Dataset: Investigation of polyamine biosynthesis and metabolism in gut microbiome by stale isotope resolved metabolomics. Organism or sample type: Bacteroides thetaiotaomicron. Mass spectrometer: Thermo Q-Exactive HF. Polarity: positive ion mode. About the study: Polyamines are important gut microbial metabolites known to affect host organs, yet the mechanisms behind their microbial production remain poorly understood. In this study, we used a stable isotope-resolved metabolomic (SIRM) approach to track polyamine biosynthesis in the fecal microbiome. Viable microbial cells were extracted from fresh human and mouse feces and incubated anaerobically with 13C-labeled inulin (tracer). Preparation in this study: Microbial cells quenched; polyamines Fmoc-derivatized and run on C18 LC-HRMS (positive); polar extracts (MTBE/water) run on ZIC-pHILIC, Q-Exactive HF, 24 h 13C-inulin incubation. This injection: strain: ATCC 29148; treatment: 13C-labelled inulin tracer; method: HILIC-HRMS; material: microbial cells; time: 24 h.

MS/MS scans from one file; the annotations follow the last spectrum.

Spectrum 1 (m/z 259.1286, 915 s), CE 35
72.081 <3> [C4H10N+]
124.063 <3>
129.018 <4> [C5H5O4+]
131.118 <3> [C6H15N2O+]
140.094 <4>
141.102 <4> [C7H13N2O+]
154.074 <4>
168.089 <10> [C8H12N2O2+•]
169.097 <51> [C8H13N2O2+ loss of C3H6O3]
170.100 <2>
199.108 <2> [C9H15N2O3+ loss of C2H4O2]
205.062 <2>
205.072 <3>
213.099 <2>
214.090 <2>
229.118 <3> [C10H17N2O4+ loss of CH2O]
259.129 <100> [C11H19N2O5+ (precursor)]
Spectrum 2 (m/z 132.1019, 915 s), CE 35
70.066 <100> [C4H8N+ loss of C2H6O2]
86.097 <4> [C5H12N+ loss of CH2O2]
115.087 <5>
116.071 <53> [C5H10NO2+ loss of CH4]
Spectrum 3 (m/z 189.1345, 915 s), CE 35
57.046 <4> [C2H5N2+]
70.066 <50> [C4H8N+]
72.081 <5> [C4H10N+]
74.072 <34>
84.081 <10>
98.061 <5>
115.087 <10> [C5H11N2O+ loss of C2H6N2O]
116.071 <68> [C5H10NO2+ from *CCCC(N)C(=O)O]
130.086 <9>
133.097 <6> [C5H13N2O2+ from *NCCCC(N)C(=O)O]
144.113 <27> [C6H14N3O+ loss of CH3NO]
158.093 <13> [C6H12N3O2+ loss of CH5N]
172.108 <15> [C7H14N3O2+ loss of NH3]
189.135 <100> [C7H17N4O2+ (precursor)]
Spectrum 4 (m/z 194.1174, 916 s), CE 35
58.066 <6> [C3H8N+]
70.066 <11> [C4H8N+]
71.074 <8>
72.081 <100> [C4H10N+]
84.081 <5> [C5H10N+]
97.076 <5>
98.060 <11> [C5H8NO+ loss of C6H8O]
123.011 <61>
125.071 <21>
135.044 <27> [C8H7O2+ loss of C3H9N]
147.081 <4> [C10H11O+ loss of CH5NO]
148.039 <5>
163.039 <7>
166.134 <12>
167.093 <6>
167.118 <38>
194.118 <47> [C11H16NO2+ (precursor)]
Spectrum 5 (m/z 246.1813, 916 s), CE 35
52.904 <5>
64.911 <5>
70.066 <8> [C4H8N+]
72.081 <6> [C4H10N+]
100.076 <71> [C5H10NO+]
117.102 <13> [C5H13N2O+]
118.086 <7> [C5H12NO2+]
158.081 <11> [C7H12NO3+ loss of C4H12N2]
175.119 <26>
176.042 <6>
228.171 <5> [C11H22N3O2+ loss of H2O]
246.181 <100> [C11H24N3O3+ (precursor)]

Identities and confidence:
1 (259.1286): The ion is C11H19N2O5+.
2 (132.1019): Ion C6H14NO2+, likely [M+H]+ of C6H13NO2; structure open.
Possible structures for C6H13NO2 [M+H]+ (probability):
  Leucine, CC(C)CC(N)C(=O)O (0.13)
  not listed (0.87)
3 (189.1345): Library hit: Targinine; C7H16N4O2; [M+H]+; CNC(=N)NCCCC(N)C(=O)O. Belongs to Organic acids and derivatives > Carboxylic acids and derivatives.
4 (194.1174): The ion is C11H16NO2+.
Possible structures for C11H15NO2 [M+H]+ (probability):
  3,4-Methylenedioxy-N-methylamphetamine (MDMA), CNC(C)Cc1ccc2c(c1)OCO2 (0.27)
  1,3-Benzodioxolylbutanamine, CCC(N)Cc1ccc2c(c1)OCO2 (0.06)
  not listed (0.67)
5 (246.1813): The ion is C11H24N3O3+.
